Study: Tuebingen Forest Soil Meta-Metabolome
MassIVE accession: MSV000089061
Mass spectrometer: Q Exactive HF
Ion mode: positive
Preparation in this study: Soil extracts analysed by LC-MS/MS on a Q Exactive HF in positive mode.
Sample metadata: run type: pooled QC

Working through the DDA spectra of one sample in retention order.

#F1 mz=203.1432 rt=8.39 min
69.0706,714 C5H9+ loss of C9H10O
81.0705,173 C6H9+ loss of C8H10O
95.0495,325 C6H7O+ loss of C8H12
95.0860,188 C7H11+ loss of C7H8O
97.0653,188 C6H9O+ loss of C8H10
105.0700,333 C8H9+ loss of C6H10O
107.0860,284 C8H11+ loss of C6H8O
119.0858,396 C9H11+ loss of C5H8O
131.0856,238 C10H11+ loss of C4H8O
133.1012,227 C10H13+ loss of C4H6O
143.0856,311 C11H11+ loss of C3H8O
145.1012,346 C11H13+ loss of C3H6O
157.1012,507 C12H13+ loss of C2H6O
159.1172,453 C12H15+ loss of C2H4O
161.0963,182 C11H13O+ loss of C3H6
170.1090,193 C13H14+•
185.1327,333 C14H17+ loss of H2O
203.1430,1000 C14H19O+ precursor
Composition C14H19O+; not identified further. Estimated probability 1.00.

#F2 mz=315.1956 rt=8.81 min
74.0968,39
131.0855,33
145.0647,58 C10H9O+ loss of C10H18O2
147.0801,47 C10H11O+ loss of C10H16O2
149.0961,39
157.0643,29
171.0802,47 C12H11O+ loss of C8H16O2
187.1117,1000 C13H15O+ loss of C7H12O2
188.1149,153
199.1116,96 C14H15O+ loss of C6H12O2
209.1322,31
213.1273,86 C15H17O+ loss of C5H10O2
227.1422,64
268.0972,32
269.1004,184
269.1898,81 C19H25O+ loss of CH2O2
287.1098,29
315.1953,283 C20H27O3+ precursor
CC(C)c1ccc2c(c1)C(=O)CC1C(C)(C(=O)O)CCCC21C or a close isomer (C20H26O3, [M+H]+). Estimated probability 0.90.
Structure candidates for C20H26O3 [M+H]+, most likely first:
  CC(C)c1ccc2c(c1)C(=O)CC1C(C)(C(=O)O)CCCC21C, p=0.33
  CC(C)c1ccc2c(c1)C(=O)CC1C(C)(C)CCCC21C(=O)O, p=0.06
  CC(C)c1ccc2c(c1)C(=O)CC1C(C)(OC=O)CCCC21C, p=0.05
  CC(C)c1ccc2c(c1)CC(=O)C1C(C)(C(=O)O)CCCC21C, p=0.04
  CC(C)c1ccc2c(c1)C(=O)CC1(C)C(C(=O)O)CCCC21C, p=0.04
  none of these, p=0.48

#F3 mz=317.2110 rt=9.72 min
57.0706,202 C4H9+
71.0861,148 C5H11+
85.1017,88 C6H13+
89.0602,441
107.0708,22
133.0861,45
151.0966,50
299.2003,1000 C20H27O2+ loss of H2O
300.2036,226
301.2076,26
317.2112,98 C20H29O3+ precursor
Likely formula C20H28O3 ([M+H]+, ion C20H29O3+). Estimated probability 0.98.

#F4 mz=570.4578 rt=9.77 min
87.0445,43 C4H7O2+
89.0602,1000 C4H9O2+
90.0634,50
133.0859,467 C6H13O3+
134.0894,35
177.1121,115 C8H17O4+
371.2278,30
Likely formula C29H60O9 ([M+NH4]+, ion C29H64NO9+). Estimated probability 0.96.
Structure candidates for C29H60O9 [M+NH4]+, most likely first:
  CCCCCCCCCCCC(C)OCCOCCOCCOCCOCCOCCOCCOCCO, p=0.26
  CCCCCCCCCCCCCOCCOCCOCCOCCOCCOCCOCCOCCO, p=0.14
  CCCCCCCCCCC(CC)OCCOCCOCCOCCOCCOCCOCCOCCO (in silico), p=0.04
  CCCCCCC(CCCCCC)OCCOCCOCCOCCOCCOCCOCCOCCO (in silico), p=0.03
  none of these, p=0.53

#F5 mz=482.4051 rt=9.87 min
57.0706,23
89.0602,1000
90.0635,46
133.0860,478
134.0892,30
177.1121,130
195.1224,26
217.0450,30
239.1487,25
283.1751,125 C12H27O7+ loss of C13H29N
284.1784,22
Likely formula C25H52O7 ([M+NH4]+, ion C25H56NO7+). Likely class: Organooxygen compounds. Estimated probability 0.91.
Structure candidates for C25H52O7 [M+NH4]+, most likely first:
  CCCCCCCCCCCCCOCCOCCOCCOCCOCCOCCO, p=0.28
  CCCCCCCCCCCC(C)OCCOCCOCCOCCOCCOCCO (in silico), p=0.06
  none of these, p=0.66

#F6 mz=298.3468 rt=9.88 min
57.0706,50 C4H9+
71.0860,24 C5H11+
72.0813,16 C4H10N+
74.0970,193 C4H12N+
81.0703,11
85.1017,15 C6H13+
90.9768,11
109.1010,11
131.0850,12
133.1010,25
145.1011,16
173.1322,16
175.1481,15
187.1118,13
211.1480,12
217.8164,41
253.1945,20
298.3464,1000 C20H44N+ precursor
Composition C20H44N+; not identified further. Estimated probability 1.00.

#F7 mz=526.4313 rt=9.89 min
57.0706,46 C4H9+
71.0861,34
74.0970,20
87.0447,29
89.0602,1000
90.0637,47
133.0860,474
134.0895,34
177.1121,104
217.2560,31
327.2013,61 C14H31O8+ loss of C13H29N
Likely formula C27H56O8 ([M+NH4]+, ion C27H60NO8+). Estimated probability 0.97.
Structure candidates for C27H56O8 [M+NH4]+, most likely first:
  CCCCCCCCCCCCCOCCOCCOCCOCCOCCOCCOCCO, p=0.19
  CCCCCCCCCCCC(C)OCCOCCOCCOCCOCCOCCOCCO (in silico), p=0.10
  none of these, p=0.71

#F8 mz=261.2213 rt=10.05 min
57.0704,104 C4H9+
69.0705,102 C5H9+ loss of C13H20O
81.0703,124 C6H9+ loss of C12H20O
83.0859,187 C6H11+ loss of C12H18O
90.9768,104
95.0861,133 C7H11+ loss of C11H18O
97.1012,100 C7H13+ loss of C11H16O
107.0855,86 C8H11+ loss of C10H18O
109.1015,97 C8H13+ loss of C10H16O
121.1011,155 C9H13+ loss of C9H16O
123.0801,86 C8H11O+ loss of C10H18
135.1168,90 C10H15+ loss of C8H14O
137.1325,94 C10H17+ loss of C8H12O
145.1005,122 C11H13+ loss of C7H16O
159.1167,117 C12H15+ loss of C6H14O
173.1326,99 C13H17+ loss of C5H12O
219.1743,129 C15H23O+ loss of C3H6
261.2209,1000 C18H29O+ precursor
Composition C18H29O+; not identified further. Estimated probability 1.00.

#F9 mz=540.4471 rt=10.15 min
57.0706,120 C4H9+
64.9781,34
71.0862,110 C5H11+
73.0656,33
74.0970,43
85.1018,74 C6H13+
87.0447,38
89.0602,1000
90.0635,41
133.0860,438
134.0897,32
177.1122,117
327.2019,44 C14H31O8+
Likely formula C28H58O8 ([M+NH4]+, ion C28H62NO8+). Estimated probability 0.92.
Structure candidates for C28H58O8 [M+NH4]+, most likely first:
  CCCCCCCCCCCCCCOCCOCCOCCOCCOCCOCCOCCO, p=0.38
  CCCCCCCCCCCCC(C)OCCOCCOCCOCCOCCOCCOCCO (in silico), p=0.08
  none of these, p=0.54

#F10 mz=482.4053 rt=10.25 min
57.0705,47 C4H9+
64.9780,38
71.0860,23
74.0971,131
85.1017,22
87.0445,23
89.0602,1000
90.0634,42
90.9771,76
129.9878,29
130.0864,23
133.0860,480
134.0894,21
177.1125,122
195.1220,22
218.0049,79
239.1503,26
283.1745,134
Likely formula C25H52O7 ([M+NH4]+, ion C25H56NO7+). Estimated probability 0.91.
Structure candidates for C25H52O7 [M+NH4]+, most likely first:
  CCCCCCCCCCCCCOCCOCCOCCOCCOCCOCCO, p=0.21
  CCCCCCCCCCCC(C)OCCOCCOCCOCCOCCOCCO (in silico), p=0.12
  CC(C)CCCCCCCCCCOCCOCCOCCOCCOCCOCCO, p=0.03
  none of these, p=0.64

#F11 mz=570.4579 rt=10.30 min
57.0706,27
71.0861,30
73.0654,24
74.0970,91
80.9484,24
87.0444,38
89.0602,1000 C4H9O2+
90.0636,43
90.9769,49
96.9213,28
130.0858,23
133.0861,485 C6H13O3+
134.0894,41
177.1122,116 C8H17O4+
178.1167,21
217.7534,58
217.7789,23
303.3230,27
Likely formula C29H60O9 ([M+NH4]+, ion C29H64NO9+). Estimated probability 0.93.
Structure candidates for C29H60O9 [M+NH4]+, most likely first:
  CCCCCCCCCCCC(C)OCCOCCOCCOCCOCCOCCOCCOCCO, p=0.26
  CCCCCCCCCCCCCOCCOCCOCCOCCOCCOCCOCCOCCO, p=0.14
  CCCCCCCCCCC(CC)OCCOCCOCCOCCOCCOCCOCCOCCO (in silico), p=0.04
  CCCCCCC(CCCCCC)OCCOCCOCCOCCOCCOCCOCCOCCO (in silico), p=0.03
  none of these, p=0.53

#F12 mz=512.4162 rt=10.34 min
57.0706,79 C4H9+
64.9780,36
71.0862,31
74.0971,441
87.0446,44 C4H7O2+
89.0602,1000 C4H9O2+
90.0636,29
90.9770,160
106.9509,98
130.0863,30
133.0860,460 C6H13O3+
158.9635,48
177.1121,129 C8H17O4+
184.8894,46
242.8470,28
242.9249,42
252.8770,31
327.2010,67 C14H31O8+ loss of C12H27N
Composition C26H58NO8+; not identified further. Likely class: Organooxygen compounds. Estimated probability 0.95.

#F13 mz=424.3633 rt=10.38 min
57.0706,198 C4H9+
72.9701,43
74.0970,807
89.0602,1000
90.0632,48
90.9771,71
133.0860,463
177.1134,52
184.8897,67
195.1241,48
217.9416,262
236.1383,40
239.1497,173 C10H23O6+ loss of C12H27N
303.3306,73
Composition C22H50NO6+; not identified further. Estimated probability 0.98.

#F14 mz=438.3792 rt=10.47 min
57.0705,61 C4H9+
62.9823,40
71.0861,29
74.0971,257
87.0444,29
89.0602,1000
90.0633,36
90.9772,170
107.0701,22
129.9877,159
133.0861,518
134.0890,44
151.0967,38
158.9635,41
177.1117,69
195.1216,31
239.1485,193 C10H23O6+ loss of C13H29N
240.1527,33
Composition C23H52NO6+; not identified further. Estimated probability 0.97.

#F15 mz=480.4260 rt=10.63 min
57.0706,109 C4H9+
71.0862,74 C5H11+
74.0970,391
85.1016,38
87.0445,27
89.0602,1000
90.0635,32
129.9875,28
133.0860,460
177.1121,117
217.9513,39
239.1490,26
283.1752,107
Composition C26H58NO6+; not identified further. Likely class: Organooxygen compounds. Estimated probability 0.98.

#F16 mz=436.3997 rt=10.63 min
57.0705,190 C4H9+
71.0861,140 C5H11+
73.0653,28
74.0970,569
75.1003,22
85.1017,86 C6H13+
89.0602,1000
90.0635,48
107.0704,39
133.0859,411
134.0892,24
151.0964,38
177.1124,57
195.1231,73 C8H19O5+
217.1954,46 C16H25+
217.2222,54
239.1489,133
303.3329,24
Composition C24H54NO5+; not identified further. Likely class: Organooxygen compounds. Estimated probability 0.99.

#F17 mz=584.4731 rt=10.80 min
57.0706,70 C4H9+
71.0861,38
73.0291,53 C3H5O2+
73.0656,43 C4H9O+
74.0969,241
75.1005,30
87.0444,40 C4H7O2+
89.0602,1000 C4H9O2+
90.9776,33
129.9881,62
133.0860,509 C6H13O3+
177.1124,117 C8H17O4+
220.9950,35
303.3086,42
303.3446,51
305.2940,35
306.2795,119 C20H36NO+
371.2274,53 C16H35O9+
Composition C30H66NO9+; not identified further. Estimated probability 0.97.

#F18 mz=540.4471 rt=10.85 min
57.0706,53 C4H9+
64.9781,57
71.0860,48 C5H11+
73.0290,41 C3H5O2+
74.0971,234
85.1013,21
87.0443,26
89.0602,1000
90.0632,49
107.0703,21
129.9872,22
130.0861,21
133.0860,438
134.0889,22
135.0027,36
177.1119,86
283.1734,32
327.2010,70 C14H31O8+
Composition C28H62NO8+; not identified further. Estimated probability 0.94.

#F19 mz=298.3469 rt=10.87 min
55.0076,8
57.0706,48 C4H9+
71.0863,22 C5H11+
72.0812,13 C4H10N+
73.0289,13
74.0970,166 C4H12N+
85.1017,15 C6H13+
90.0003,7
116.9289,9
122.9486,8
137.0583,8
211.8568,9
268.0965,11
282.2064,9
298.3468,1000 C20H44N+ precursor
Composition C20H44N+; not identified further. Estimated probability 1.00.

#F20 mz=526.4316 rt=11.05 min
57.0706,33
74.0971,115
80.9483,22
87.0444,40 C4H7O2+
89.0602,1000
90.0635,47
90.9769,50
129.9875,59
133.0860,526
134.0894,41
177.1123,119
217.0647,109
327.2008,49
Likely formula C27H56O8 ([M+NH4]+, ion C27H60NO8+). Likely class: Organooxygen compounds. Estimated probability 0.95.
Structure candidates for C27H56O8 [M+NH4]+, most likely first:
  CCCCCCCCCCCCCOCCOCCOCCOCCOCCOCCOCCO, p=0.19
  CCCCCCCCCCCC(C)OCCOCCOCCOCCOCCOCCOCCO (in silico), p=0.10
  none of these, p=0.71

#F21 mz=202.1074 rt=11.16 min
72.0450,160 C3H6NO+ loss of C6H10O3
73.0290,1000 C3H5O2+ loss of C6H11NO2
74.0324,40
90.0555,132 C3H8NO2+ loss of C6H8O2
130.0864,288 C6H12NO2+ loss of C3H4O2
131.0903,23
132.0765,75
202.1073,260 C9H16NO4+ precursor
Composition C9H16NO4+; not identified further. Estimated probability 0.99.

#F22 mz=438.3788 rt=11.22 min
57.0707,56 C4H9+
62.9822,59
64.9781,27
74.0969,233
87.0447,29
89.0602,1000
90.0633,35
90.9769,78
107.0707,28
129.9877,270
133.0859,505
151.0965,38
177.1118,87
195.1224,30
236.9844,38
239.1487,242 C10H23O6+ loss of C13H29N
240.1510,37
303.3277,42
Composition C23H52NO6+; not identified further. Likely class: Organooxygen compounds. Estimated probability 0.97.

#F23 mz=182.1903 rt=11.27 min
55.0550,60 C4H7+ loss of C8H17N
57.0706,29 C4H9+ loss of C8H15N
69.0704,34 C5H9+ loss of C7H15N
70.0656,47 C4H8N+ loss of C8H16
73.0292,39
83.0861,177 C6H11+ loss of C6H13N
100.1126,207 C6H14N+ loss of C6H10
113.9636,48
114.9566,70
115.9642,32
116.9722,124
117.9801,179
126.1280,42 C8H16N+ loss of C4H8
128.1434,141 C8H18N+ loss of C4H6
139.9877,57
161.9694,47
182.1904,1000 C12H24N+ precursor
Composition C12H24N+; not identified further. Likely class: Organonitrogen compounds. Estimated probability 1.00.

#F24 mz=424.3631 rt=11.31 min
57.0705,103 C4H9+
66.9329,49
71.9518,38
73.0290,44 C3H5O2+
74.0930,59
74.0970,458
89.0602,1000
90.9770,57
95.0860,44 C7H11+
131.0990,46
133.0859,385
134.0900,48
177.1111,62
239.1483,142
Composition C22H50NO6+; not identified further. Likely class: Organooxygen compounds. Estimated probability 0.98.

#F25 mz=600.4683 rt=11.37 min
57.0706,44 C4H9+
74.0970,215
87.0444,75 C4H7O2+
89.0602,1000 C4H9O2+
90.9769,50
110.8911,38
115.9421,48
125.9808,36
133.0860,518 C6H13O3+
177.1124,142 C8H17O4+
422.5003,44
435.9965,44
579.5458,37
Composition C30H66NO10+; not identified further. Likely class: Organooxygen compounds. Estimated probability 0.99.

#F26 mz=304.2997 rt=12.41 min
57.0706,86 C4H9+
57.0736,14
62.9823,86
71.0860,36 C5H11+
76.0728,12
76.0773,11
80.0500,531 C5H6N+
81.0533,21
85.1015,21 C6H13+
85.9980,25
90.9769,20
91.0545,39 C7H7+
129.9876,172
151.9697,16
212.2358,14
304.2995,1000 C21H38N+ precursor
Cetylpyridinium, CCCCCCCCCCCCCCCC[n+]1ccccc1 or a close isomer (C21H38N, [M]+). Estimated probability 0.93.
Structure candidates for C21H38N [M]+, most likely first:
  Cetylpyridinium, CCCCCCCCCCCCCCCC[n+]1ccccc1, p=0.93
  none of these, p=0.07

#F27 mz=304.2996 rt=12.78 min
57.0705,75 C4H9+
58.0658,11
62.9823,94
64.9781,12
71.0859,39 C5H11+
76.0725,13
80.0500,490 C5H6N+
81.0531,27
85.1013,19
85.9979,25
90.9768,25
91.0543,39 C7H7+
113.0599,13
129.9876,205
151.9694,14
212.2364,14
219.2586,37
304.2995,1000 C21H38N+ precursor
Cetylpyridinium, CCCCCCCCCCCCCCCC[n+]1ccccc1 or a close isomer (C21H38N, [M]+). Estimated probability 0.92.
Structure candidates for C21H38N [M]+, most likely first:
  Cetylpyridinium, CCCCCCCCCCCCCCCC[n+]1ccccc1, p=0.92
  none of these, p=0.08

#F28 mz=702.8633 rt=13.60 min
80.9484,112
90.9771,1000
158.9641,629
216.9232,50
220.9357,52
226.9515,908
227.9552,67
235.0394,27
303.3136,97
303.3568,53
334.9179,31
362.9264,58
Unknown.

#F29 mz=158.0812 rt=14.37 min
56.0502,254 C3H6N+ loss of C4H6O3
57.0342,362 C3H5O+ loss of C4H7NO2
72.0813,177 C4H10N+ loss of C3H2O3
86.0606,101 C4H8NO+ loss of C3H4O2
100.0761,172 C5H10NO+ loss of C2H2O2
105.0702,96
106.9923,105
113.0601,172 C6H9O2+ loss of CH3NO
113.9638,160
116.0708,142 C5H10NO2+ loss of C2H2O
119.0858,106
125.0031,156
128.0708,1000 C6H10NO2+ loss of CH2O
131.0859,142
131.9746,138
132.0658,286 C5H10NO3+ loss of C2H2
133.0647,214
158.0813,465 C7H12NO3+ precursor
Composition C7H12NO3+; not identified further. Estimated probability 0.97.

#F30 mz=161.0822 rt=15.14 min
54.0346,182 C3H4N+ loss of C5H5N3
68.0501,600 C4H6N+ loss of C4H3N3
79.0298,319 C4H3N2+ loss of C4H6N2
80.9456,276
93.0452,839 C5H5N2+ loss of C3H4N2
95.0609,245 C5H7N2+ loss of C3H2N2
96.0447,311
105.0704,171
116.0707,181
116.9665,317
119.0604,175 C7H7N2+ loss of CH2N2
119.0858,121
120.0559,1000 C6H6N3+ loss of C2H3N
121.0645,443 C6H7N3+•
133.0649,667
134.0708,210
139.9822,700
161.0819,946 C8H9N4+ precursor
Composition C8H9N4+; not identified further. Estimated probability 0.96.

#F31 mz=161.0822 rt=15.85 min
54.0345,194 C3H4N+ loss of C5H5N3
66.0344,102 C4H4N+ loss of C4H5N3
67.0296,127 C3H3N2+ loss of C5H6N2
68.0501,568 C4H6N+ loss of C4H3N3
69.0452,109 C3H5N2+ loss of C5H4N2
79.0296,237 C4H3N2+ loss of C4H6N2
92.0502,116 C6H6N+ loss of C2H3N3
93.0452,873 C5H5N2+ loss of C3H4N2
95.0607,246 C5H7N2+ loss of C3H2N2
96.0448,323
105.0703,115
111.0557,99
119.0605,205 C7H7N2+ loss of CH2N2
120.0558,1000 C6H6N3+ loss of C2H3N
121.0645,333 C6H7N3+•
133.0647,481
134.0709,262 C7H8N3+ loss of HCN
161.0821,972 C8H9N4+ precursor
Composition C8H9N4+; not identified further. Estimated probability 1.00.
